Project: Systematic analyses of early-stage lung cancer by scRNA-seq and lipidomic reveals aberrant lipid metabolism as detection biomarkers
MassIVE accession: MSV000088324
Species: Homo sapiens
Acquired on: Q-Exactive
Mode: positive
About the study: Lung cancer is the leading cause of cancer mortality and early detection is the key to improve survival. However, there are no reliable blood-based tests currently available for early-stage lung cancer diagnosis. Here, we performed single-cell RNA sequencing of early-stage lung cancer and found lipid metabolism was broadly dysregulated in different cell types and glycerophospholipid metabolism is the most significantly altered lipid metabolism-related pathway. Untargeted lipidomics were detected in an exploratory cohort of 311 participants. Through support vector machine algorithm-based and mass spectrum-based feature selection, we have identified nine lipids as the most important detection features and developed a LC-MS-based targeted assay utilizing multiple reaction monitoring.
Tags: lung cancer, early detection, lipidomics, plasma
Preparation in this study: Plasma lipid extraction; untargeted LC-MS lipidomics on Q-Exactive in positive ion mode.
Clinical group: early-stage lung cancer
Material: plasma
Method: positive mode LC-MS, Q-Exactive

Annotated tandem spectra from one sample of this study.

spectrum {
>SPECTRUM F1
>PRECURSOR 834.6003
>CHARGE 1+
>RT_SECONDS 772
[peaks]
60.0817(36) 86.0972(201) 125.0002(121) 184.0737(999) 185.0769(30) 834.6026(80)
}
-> Level 3: PC 40:6 | C48H84NO8P | [M+H]+.
Fragment ions: m/z 86.0972 C5H12N+ | m/z 125.0002 C2H6O4P+ | m/z 834.6026 precursor

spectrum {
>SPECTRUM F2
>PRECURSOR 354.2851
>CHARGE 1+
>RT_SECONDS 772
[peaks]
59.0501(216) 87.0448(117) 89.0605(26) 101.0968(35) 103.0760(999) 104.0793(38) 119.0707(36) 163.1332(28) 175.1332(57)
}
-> C17H40NO6+; most likely C17H36O6 as [M+NH4]+. No structure assigned. Likely class: Organooxygen compounds.
Structure candidates for C17H36O6 [M+NH4]+, most likely first: CCCCOCCOCCOCOCCOCCOCCCC: 0.42 | none of these: 0.58
Fragment ions: m/z 59.0501 C3H7O+ | m/z 87.0448 C4H7O2+ | m/z 103.0760 C5H11O2+ | m/z 175.1332 C9H19O3+

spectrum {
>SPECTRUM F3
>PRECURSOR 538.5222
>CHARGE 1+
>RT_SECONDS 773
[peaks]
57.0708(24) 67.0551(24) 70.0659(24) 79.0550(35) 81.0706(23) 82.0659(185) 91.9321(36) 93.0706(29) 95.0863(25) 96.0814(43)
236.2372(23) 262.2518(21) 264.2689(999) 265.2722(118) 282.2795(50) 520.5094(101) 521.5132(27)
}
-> Head-group and chain ions give ceramide: Cer 18:1;O2/16:0, C34H67NO3, [M+H]+.
Fragment ions: m/z 82.0659 C5H8N+ | m/z 96.0814 C6H10N+ | m/z 264.2689 C18H34N+ | m/z 282.2795 C18H36NO+ | m/z 520.5094 C34H66NO2+ (loss of H2O)

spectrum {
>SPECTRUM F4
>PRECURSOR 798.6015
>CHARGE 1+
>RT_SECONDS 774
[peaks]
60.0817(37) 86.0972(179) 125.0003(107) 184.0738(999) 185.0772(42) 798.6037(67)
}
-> The ion is C45H85NO8P+. Likely class: Glycerophospholipids.
Fragment ions: m/z 86.0972 C5H12N+ | m/z 125.0003 C2H6O4P+ | m/z 798.6037 precursor

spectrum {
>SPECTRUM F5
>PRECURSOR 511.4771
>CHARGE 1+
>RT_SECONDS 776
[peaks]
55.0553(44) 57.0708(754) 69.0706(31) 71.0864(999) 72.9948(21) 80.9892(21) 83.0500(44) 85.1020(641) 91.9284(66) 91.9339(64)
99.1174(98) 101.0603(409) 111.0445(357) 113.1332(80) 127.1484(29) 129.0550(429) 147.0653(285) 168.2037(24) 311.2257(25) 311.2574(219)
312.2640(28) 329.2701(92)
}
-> The ion is C32H63O4+. Likely class: Fatty Acyls.
Fragment ions: m/z 55.0553 C4H7+ | m/z 57.0708 C4H9+ | m/z 71.0864 C5H11+ | m/z 83.0500 C5H7O+ | m/z 85.1020 C6H13+ | m/z 99.1174 C7H15+ | m/z 101.0603 C5H9O2+ | m/z 111.0445 C6H7O2+ | m/z 113.1332 C8H17+ | m/z 129.0550 C6H9O3+ | m/z 147.0653 C6H11O4+ | m/z 329.2701 C19H37O4+

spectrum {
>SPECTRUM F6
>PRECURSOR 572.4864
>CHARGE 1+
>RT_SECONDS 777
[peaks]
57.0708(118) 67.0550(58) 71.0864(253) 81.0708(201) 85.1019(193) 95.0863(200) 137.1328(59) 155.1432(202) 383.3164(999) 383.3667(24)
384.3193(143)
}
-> [M+NH4]+ of TG 30:0, C33H62O6 (rule-based lipid annotation).
Fragment ions: m/z 57.0708 C4H9+ | m/z 67.0550 C5H7+ | m/z 71.0864 C5H11+ | m/z 81.0708 C6H9+ | m/z 85.1019 C6H13+ | m/z 95.0863 C7H11+ | m/z 137.1328 C10H17+ | m/z 155.1432 C10H19O+ | m/z 383.3164 C23H43O4+

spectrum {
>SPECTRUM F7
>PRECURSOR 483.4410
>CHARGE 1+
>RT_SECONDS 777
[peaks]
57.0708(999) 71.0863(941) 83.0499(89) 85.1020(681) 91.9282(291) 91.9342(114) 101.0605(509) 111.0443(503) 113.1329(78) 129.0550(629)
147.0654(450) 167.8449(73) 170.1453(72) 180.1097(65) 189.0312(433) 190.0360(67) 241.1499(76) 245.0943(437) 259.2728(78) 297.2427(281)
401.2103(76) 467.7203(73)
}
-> C30H59O4+; most likely C30H58O4 as [M+H]+. No structure assigned. Likely class: Fatty Acyls.
Structure candidates for C30H58O4 [M+H]+, most likely first: bis(10-methylundecyl) hexanedioate, CC(C)CCCCCCCCCOC(=O)CCCCC(=O)OCCCCCCCCCC(C)C: 0.24 | didodecyl hexanedioate, CCCCCCCCCCCCOC(=O)CCCCC(=O)OCCCCCCCCCCCC: 0.09 | bis(2-ethyldecyl) hexanedioate, CCCCCCCCC(CC)COC(=O)CCCCC(=O)OCC(CC)CCCCCCCC: 0.05 | bis(2-butyloctyl) hexanedioate, CCCCCCC(CCCC)COC(=O)CCCCC(=O)OCC(CCCC)CCCCCC: 0.04 | none of these: 0.58
Fragment ions: m/z 57.0708 C4H9+ | m/z 71.0863 C5H11+ | m/z 83.0499 C5H7O+ | m/z 85.1020 C6H13+ | m/z 101.0605 C5H9O2+ | m/z 111.0443 C6H7O2+ | m/z 113.1329 C8H17+ | m/z 129.0550 C6H9O3+ | m/z 147.0654 C6H11O4+ | m/z 297.2427 C18H33O3+

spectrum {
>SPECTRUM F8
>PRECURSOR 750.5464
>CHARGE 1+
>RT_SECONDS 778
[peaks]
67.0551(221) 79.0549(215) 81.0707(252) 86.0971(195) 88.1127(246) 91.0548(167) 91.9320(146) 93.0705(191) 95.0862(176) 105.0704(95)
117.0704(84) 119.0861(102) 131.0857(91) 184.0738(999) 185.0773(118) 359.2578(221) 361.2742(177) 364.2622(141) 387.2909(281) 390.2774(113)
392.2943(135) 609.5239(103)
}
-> The ion is C43H77NO7P+. Likely class: Glycerophospholipids.
Fragment ions: m/z 67.0551 C5H7+ | m/z 79.0549 C6H7+ | m/z 81.0707 C6H9+ | m/z 86.0971 C5H12N+ | m/z 88.1127 C5H14N+ | m/z 91.0548 C7H7+ | m/z 93.0705 C7H9+ | m/z 95.0862 C7H11+ | m/z 105.0704 C8H9+ | m/z 117.0704 C9H9+ | m/z 119.0861 C9H11+ | m/z 131.0857 C10H11+ | m/z 359.2578 C23H35O3+ | m/z 361.2742 C23H37O3+ | m/z 364.2622 C18H39NO4P+ | m/z 387.2909 C25H39O3+ | m/z 390.2774 C20H41NO4P+

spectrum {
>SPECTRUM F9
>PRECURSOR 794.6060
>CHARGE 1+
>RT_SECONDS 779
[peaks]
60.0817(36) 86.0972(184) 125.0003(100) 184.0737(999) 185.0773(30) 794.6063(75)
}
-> ether phosphatidylcholine; PC O-38:5; C46H84NO7P; [M+H]+.
Fragment ions: m/z 86.0972 C5H12N+ | m/z 125.0003 C2H6O4P+ | m/z 794.6063 precursor

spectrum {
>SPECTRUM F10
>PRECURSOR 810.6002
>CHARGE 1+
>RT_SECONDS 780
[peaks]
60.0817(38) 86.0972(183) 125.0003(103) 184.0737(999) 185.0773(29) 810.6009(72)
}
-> Lipid: PC 38:4 (C46H84NO8P, [M+H]+).
Fragment ions: m/z 86.0972 C5H12N+ | m/z 125.0003 C2H6O4P+ | m/z 810.6009 precursor

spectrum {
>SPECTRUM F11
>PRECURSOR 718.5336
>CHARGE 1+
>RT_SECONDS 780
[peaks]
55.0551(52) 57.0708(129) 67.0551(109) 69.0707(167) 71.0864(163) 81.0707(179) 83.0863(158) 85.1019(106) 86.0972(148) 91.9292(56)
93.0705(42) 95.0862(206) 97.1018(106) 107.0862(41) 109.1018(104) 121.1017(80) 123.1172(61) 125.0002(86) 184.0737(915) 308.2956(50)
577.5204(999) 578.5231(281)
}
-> The ion is C39H77NO8P+. Likely class: Glycerophospholipids.
Fragment ions: m/z 55.0551 C4H7+ | m/z 57.0708 C4H9+ | m/z 67.0551 C5H7+ | m/z 69.0707 C5H9+ | m/z 71.0864 C5H11+ | m/z 81.0707 C6H9+ | m/z 83.0863 C6H11+ | m/z 85.1019 C6H13+ | m/z 86.0972 C5H12N+ | m/z 93.0705 C7H9+ | m/z 95.0862 C7H11+ | m/z 97.1018 C7H13+ | m/z 107.0862 C8H11+ | m/z 109.1018 C8H13+ | m/z 121.1017 C9H13+ | m/z 123.1172 C9H15+ | m/z 125.0002 C2H6O4P+ | m/z 308.2956 C20H38NO+ | m/z 577.5204 C37H69O4+

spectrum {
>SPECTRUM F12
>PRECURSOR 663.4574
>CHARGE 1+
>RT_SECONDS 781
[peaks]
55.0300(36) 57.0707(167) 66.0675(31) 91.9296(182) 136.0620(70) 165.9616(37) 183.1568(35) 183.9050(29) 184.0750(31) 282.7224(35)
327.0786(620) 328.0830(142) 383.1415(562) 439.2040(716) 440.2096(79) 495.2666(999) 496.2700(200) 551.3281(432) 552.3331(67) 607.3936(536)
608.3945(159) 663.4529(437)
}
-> [M+H]+ of C42H63O4P. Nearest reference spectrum Tris(2,4-di-tert-butylphenyl)phosphate, CC(C)(C)c1ccc(OP(=O)(Oc2ccc(C(C)(C)C)cc2C(C)(C)C)Oc2ccc(C(C)(C)C)cc2C(C)(C)C)c(C(C)(C)C)c1; the fit is partial, so an isomer is as likely. Belongs to Organic acids and derivatives > Organic phosphoric acids and derivatives.
Fragment ions: m/z 327.0786 C18H16O4P+ | m/z 383.1415 C22H24O4P+ | m/z 439.2040 C26H32O4P+ | m/z 495.2666 C30H40O4P+ | m/z 551.3281 C34H48O4P+ | m/z 607.3936 C38H56O4P+ (loss of C4H8) | m/z 663.4529 precursor

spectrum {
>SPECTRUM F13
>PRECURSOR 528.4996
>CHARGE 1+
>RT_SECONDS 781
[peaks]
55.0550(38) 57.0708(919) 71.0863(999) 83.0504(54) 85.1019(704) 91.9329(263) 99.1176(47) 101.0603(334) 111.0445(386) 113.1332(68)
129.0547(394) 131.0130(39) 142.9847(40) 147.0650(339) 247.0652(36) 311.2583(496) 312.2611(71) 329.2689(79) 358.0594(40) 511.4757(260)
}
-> C32H66NO4+; most likely C32H62O4 as [M+NH4]+. No structure assigned. Likely class: Fatty Acyls.
Structure candidates for C32H62O4 [M+NH4]+, most likely first: bis(11-methyldodecyl) hexanedioate, CC(C)CCCCCCCCCCOC(=O)CCCCC(=O)OCCCCCCCCCCC(C)C: 0.23 | ditridecyl hexanedioate, CCCCCCCCCCCCCOC(=O)CCCCC(=O)OCCCCCCCCCCCCC: 0.06 | bis(3-butylnonyl) hexanedioate, CCCCCCC(CCCC)CCOC(=O)CCCCC(=O)OCCC(CCCC)CCCCCC: 0.05 | none of these: 0.66
Fragment ions: m/z 57.0708 C4H9+ | m/z 71.0863 C5H11+ | m/z 83.0504 C5H7O+ | m/z 85.1019 C6H13+ | m/z 99.1176 C7H15+ | m/z 101.0603 C5H9O2+ | m/z 111.0445 C6H7O2+ | m/z 113.1332 C8H17+ | m/z 129.0547 C6H9O3+ | m/z 147.0650 C6H11O4+ | m/z 329.2689 C19H37O4+ | m/z 511.4757 C32H63O4+ (loss of NH3)

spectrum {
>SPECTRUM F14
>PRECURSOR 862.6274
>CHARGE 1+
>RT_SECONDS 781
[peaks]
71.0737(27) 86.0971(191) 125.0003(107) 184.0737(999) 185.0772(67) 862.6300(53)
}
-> C50H89NO8P+; most likely C50H88NO8P as [M+H]+. No structure assigned. Likely class: Glycerophospholipids.
Fragment ions: m/z 86.0971 C5H12N+ | m/z 125.0003 C2H6O4P+ | m/z 862.6300 precursor

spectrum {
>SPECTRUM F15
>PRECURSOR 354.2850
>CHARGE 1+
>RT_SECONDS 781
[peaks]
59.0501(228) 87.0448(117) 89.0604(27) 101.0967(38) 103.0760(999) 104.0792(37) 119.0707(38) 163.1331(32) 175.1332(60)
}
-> C17H40NO6+; most likely C17H36O6 as [M+NH4]+. No structure assigned. Likely class: Organooxygen compounds.
Structure candidates for C17H36O6 [M+NH4]+, most likely first: CCCCOCCOCCOCOCCOCCOCCCC: 0.42 | none of these: 0.58
Fragment ions: m/z 59.0501 C3H7O+ | m/z 87.0448 C4H7O2+ | m/z 103.0760 C5H11O2+ | m/z 175.1332 C9H19O3+

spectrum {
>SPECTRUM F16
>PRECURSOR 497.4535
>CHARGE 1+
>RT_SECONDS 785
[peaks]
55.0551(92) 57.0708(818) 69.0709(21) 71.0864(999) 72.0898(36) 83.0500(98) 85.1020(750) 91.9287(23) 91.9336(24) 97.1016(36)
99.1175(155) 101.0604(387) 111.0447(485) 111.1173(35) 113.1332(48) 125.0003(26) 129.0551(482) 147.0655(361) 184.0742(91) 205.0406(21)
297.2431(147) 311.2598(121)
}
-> The ion is C31H61O4+. Likely class: Fatty Acyls.
Fragment ions: m/z 55.0551 C4H7+ | m/z 57.0708 C4H9+ | m/z 71.0864 C5H11+ | m/z 83.0500 C5H7O+ | m/z 85.1020 C6H13+ | m/z 99.1175 C7H15+ | m/z 101.0604 C5H9O2+ | m/z 111.0447 C6H7O2+ | m/z 113.1332 C8H17+ | m/z 129.0551 C6H9O3+ | m/z 147.0655 C6H11O4+ | m/z 297.2431 C18H33O3+ | m/z 311.2598 C19H35O3+

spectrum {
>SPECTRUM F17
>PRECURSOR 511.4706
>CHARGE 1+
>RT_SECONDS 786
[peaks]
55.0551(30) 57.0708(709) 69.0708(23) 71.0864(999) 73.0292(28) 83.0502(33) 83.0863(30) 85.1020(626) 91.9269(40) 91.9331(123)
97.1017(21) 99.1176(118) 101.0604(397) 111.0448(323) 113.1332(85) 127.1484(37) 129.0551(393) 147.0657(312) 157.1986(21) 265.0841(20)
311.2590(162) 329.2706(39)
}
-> The ion is C32H63O4+. Likely class: Fatty Acyls.
Fragment ions: m/z 57.0708 C4H9+ | m/z 71.0864 C5H11+ | m/z 85.1020 C6H13+ | m/z 99.1176 C7H15+ | m/z 101.0604 C5H9O2+ | m/z 111.0448 C6H7O2+ | m/z 113.1332 C8H17+ | m/z 129.0551 C6H9O3+ | m/z 147.0657 C6H11O4+ | m/z 311.2590 C19H35O3+

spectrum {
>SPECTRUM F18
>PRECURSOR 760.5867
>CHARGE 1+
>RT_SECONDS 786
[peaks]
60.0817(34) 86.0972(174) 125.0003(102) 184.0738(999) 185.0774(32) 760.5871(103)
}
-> phosphatidylcholine; PC 34:1; C42H82NO8P; [M+H]+.
Fragment ions: m/z 86.0972 C5H12N+ | m/z 125.0003 C2H6O4P+ | m/z 760.5871 precursor

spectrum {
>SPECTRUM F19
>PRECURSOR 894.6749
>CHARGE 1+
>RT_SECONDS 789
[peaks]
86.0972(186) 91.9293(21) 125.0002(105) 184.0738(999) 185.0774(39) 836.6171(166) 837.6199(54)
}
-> No annotation.

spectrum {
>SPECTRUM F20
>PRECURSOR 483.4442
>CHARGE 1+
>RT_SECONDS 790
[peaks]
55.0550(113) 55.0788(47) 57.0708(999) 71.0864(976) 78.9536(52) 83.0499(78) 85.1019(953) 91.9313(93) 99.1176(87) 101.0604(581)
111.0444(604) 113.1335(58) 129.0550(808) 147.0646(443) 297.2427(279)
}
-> C30H59O4+; most likely C30H58O4 as [M+H]+. No structure assigned. Likely class: Fatty Acyls.
Structure candidates for C30H58O4 [M+H]+, most likely first: bis(10-methylundecyl) hexanedioate, CC(C)CCCCCCCCCOC(=O)CCCCC(=O)OCCCCCCCCCC(C)C: 0.24 | didodecyl hexanedioate, CCCCCCCCCCCCOC(=O)CCCCC(=O)OCCCCCCCCCCCC: 0.09 | bis(2-ethyldecyl) hexanedioate, CCCCCCCCC(CC)COC(=O)CCCCC(=O)OCC(CC)CCCCCCCC: 0.05 | bis(2-butyloctyl) hexanedioate, CCCCCCC(CCCC)COC(=O)CCCCC(=O)OCC(CCCC)CCCCCC: 0.04 | none of these: 0.58
Fragment ions: m/z 55.0550 C4H7+ | m/z 57.0708 C4H9+ | m/z 71.0864 C5H11+ | m/z 83.0499 C5H7O+ | m/z 85.1019 C6H13+ | m/z 99.1176 C7H15+ | m/z 101.0604 C5H9O2+ | m/z 111.0444 C6H7O2+ | m/z 113.1335 C8H17+ | m/z 129.0550 C6H9O3+ | m/z 297.2427 C18H33O3+

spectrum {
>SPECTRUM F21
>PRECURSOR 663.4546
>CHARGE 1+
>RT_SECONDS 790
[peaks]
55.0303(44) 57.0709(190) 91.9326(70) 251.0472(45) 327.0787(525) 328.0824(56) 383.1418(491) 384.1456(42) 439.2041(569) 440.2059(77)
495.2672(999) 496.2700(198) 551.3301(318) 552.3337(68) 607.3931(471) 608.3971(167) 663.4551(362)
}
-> Neutral formula C42H63O4P ([M+H]+); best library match Tris(2,4-di-tert-butylphenyl)phosphate, SMILES CC(C)(C)c1ccc(OP(=O)(Oc2ccc(C(C)(C)C)cc2C(C)(C)C)Oc2ccc(C(C)(C)C)cc2C(C)(C)C)c(C(C)(C)C)c1. Class: Organic acids and derivatives > Organic phosphoric acids and derivatives.
Fragment ions: m/z 327.0787 C18H16O4P+ | m/z 383.1418 C22H24O4P+ | m/z 439.2041 C26H32O4P+ | m/z 495.2672 C30H40O4P+ | m/z 551.3301 C34H48O4P+ | m/z 607.3931 C38H56O4P+ (loss of C4H8) | m/z 663.4551 precursor

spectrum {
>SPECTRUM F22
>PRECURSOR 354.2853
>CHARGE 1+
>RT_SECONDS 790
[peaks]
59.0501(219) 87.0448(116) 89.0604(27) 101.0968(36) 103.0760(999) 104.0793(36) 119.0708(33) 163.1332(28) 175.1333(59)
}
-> C17H40NO6+; most likely C17H36O6 as [M+NH4]+. No structure assigned. Likely class: Organooxygen compounds.
Structure candidates for C17H36O6 [M+NH4]+, most likely first: CCCCOCCOCCOCOCCOCCOCCCC: 0.42 | none of these: 0.58
Fragment ions: m/z 59.0501 C3H7O+ | m/z 87.0448 C4H7O2+ | m/z 103.0760 C5H11O2+ | m/z 175.1333 C9H19O3+

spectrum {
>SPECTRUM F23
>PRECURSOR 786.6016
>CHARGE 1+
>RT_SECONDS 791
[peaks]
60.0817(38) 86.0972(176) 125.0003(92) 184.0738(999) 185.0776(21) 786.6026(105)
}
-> PC 36:2, C44H84NO8P, [M+H]+; phosphatidylcholine by its class-specific fragments.
Fragment ions: m/z 86.0972 C5H12N+ | m/z 125.0003 C2H6O4P+ | m/z 786.6026 precursor

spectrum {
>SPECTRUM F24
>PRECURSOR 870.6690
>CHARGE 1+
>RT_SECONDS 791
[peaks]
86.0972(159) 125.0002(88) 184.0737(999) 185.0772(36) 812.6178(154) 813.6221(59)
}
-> Unknown.

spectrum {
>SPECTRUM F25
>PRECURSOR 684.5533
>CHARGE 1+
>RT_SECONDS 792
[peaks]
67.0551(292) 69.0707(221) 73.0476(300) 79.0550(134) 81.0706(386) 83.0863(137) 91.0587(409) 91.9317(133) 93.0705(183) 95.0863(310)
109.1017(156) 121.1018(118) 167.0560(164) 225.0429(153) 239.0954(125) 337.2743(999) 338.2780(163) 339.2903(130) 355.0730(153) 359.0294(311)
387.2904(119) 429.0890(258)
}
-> Level 3: DG 18:2_22:5 | C43H70O5 | [M+NH4]+.
Fragment ions: m/z 67.0551 C5H7+ | m/z 69.0707 C5H9+ | m/z 79.0550 C6H7+ | m/z 81.0706 C6H9+ | m/z 83.0863 C6H11+ | m/z 93.0705 C7H9+ | m/z 95.0863 C7H11+ | m/z 109.1017 C8H13+ | m/z 121.1018 C9H13+ | m/z 239.0954 C15H13NO2+• | m/z 337.2743 C21H37O3+ | m/z 339.2903 C21H39O3+ | m/z 387.2904 C25H39O3+
